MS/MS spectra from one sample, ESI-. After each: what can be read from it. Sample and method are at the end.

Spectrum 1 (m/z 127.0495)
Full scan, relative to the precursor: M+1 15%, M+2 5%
57.0330 18
58.9923 71
67.0173 41 C4H3O- (CH4N2O lost)
68.9941 66
71.0122 11
85.0278 18
88.0387 999 C3H6NO2- (C2HN lost)
88.0612 19
Interpretation: The ion is C5H7N2O2-. Likely class: Carboxylic acids and derivatives. Another ion of the same compound would help confirm this. Retention 448 s. Energy setting: 35.

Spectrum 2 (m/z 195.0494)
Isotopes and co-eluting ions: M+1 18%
57.0329 21 C3H5O-
59.0123 136 C2H3O2-
71.0122 97 C3H3O2-
72.9915 70 C2HO3-
75.0071 999 C2H3O3-
76.0104 16
85.0279 47 C4H5O2-
87.0071 116 C3H3O3-
89.0228 131 C3H5O3-
99.0072 71 C4H3O3- (C2H8O4 lost)
101.0226 34
111.0072 34
129.0175 240
141.0175 36
159.0281 47
177.0387 230 C6H9O6- (H2O lost)
178.0416 17
195.0494 727 C6H11O7- (precursor)
Interpretation: [M-H]- of C6H12O7. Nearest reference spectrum Gluconic acid, O=C(O)C(O)C(O)C(O)C(O)CO; the fit is partial, so an isomer is as likely. Compound class: Organic oxygen compounds > Organooxygen compounds. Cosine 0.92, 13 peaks. Retention 439 s. Energy setting: 35.

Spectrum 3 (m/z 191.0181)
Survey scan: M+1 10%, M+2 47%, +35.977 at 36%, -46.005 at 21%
57.0331 98 C3H5O-
59.0123 48 C2H3O2-
62.9626 44
67.0174 35
71.0122 201 C3H3O2-
72.9916 51 C2HO3-
75.0073 27
83.0122 62 C4H3O2-
85.0279 171 C4H5O2-
87.0071 999 C3H3O3-
88.0105 26
89.0227 55
99.0072 25
101.0228 100 C4H5O3- (C2H2O4 lost)
111.0071 424 C5H3O3- (CH4O4 lost)
112.0104 30
129.0176 107
154.0604 38
Interpretation: The ion is C6H7O7-. Retention 429 s. Energy setting: 35.

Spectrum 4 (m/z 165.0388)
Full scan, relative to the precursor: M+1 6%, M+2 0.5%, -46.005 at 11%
57.0330 16
59.0123 55 C2H3O2-
71.0122 45
72.9915 83 C2HO3- (C3H8O3 lost)
75.0071 999 C2H3O3- (C3H6O3 lost)
76.0106 23
79.9557 45
85.0278 44
87.0070 55
89.0228 29
99.0073 34
101.0226 21
121.0276 58
129.0175 214
130.0209 10
147.0283 46 C5H7O5- (H2O lost)
165.0388 643 C5H9O6- (precursor)
Interpretation: The ion is C5H9O6-. Likely class: Organooxygen compounds. Retention 423 s. Energy setting: 35.

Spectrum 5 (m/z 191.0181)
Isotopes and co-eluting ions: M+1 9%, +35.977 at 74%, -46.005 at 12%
57.0331 63 C3H5O-
59.0123 73 C2H3O2-
67.0173 24
71.0122 330 C3H3O2-
72.9915 29
75.0071 28
83.0122 82
85.0279 120 C4H5O2-
87.0071 999 C3H3O3-
88.0103 25
89.0227 121 C3H5O3-
99.0070 28
101.0227 250
111.0071 328 C5H3O3- (CH4O4 lost)
112.0104 27
112.9864 36
129.0175 66
173.0434 53
Interpretation: The ion is C6H7O7-. Retention 454 s. Energy setting: 35.

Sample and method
Sample origin: Mus musculus
MS platform: Thermo Q Exactive Orbitrap
Health: diabetic pregnancy (hyperglycemic)
Material: maternal serum
Genotype: Akita diabetic dam
Time: embryonic day 18
Treatment: 13C-glucose infusion of dam for 3 hours
Sample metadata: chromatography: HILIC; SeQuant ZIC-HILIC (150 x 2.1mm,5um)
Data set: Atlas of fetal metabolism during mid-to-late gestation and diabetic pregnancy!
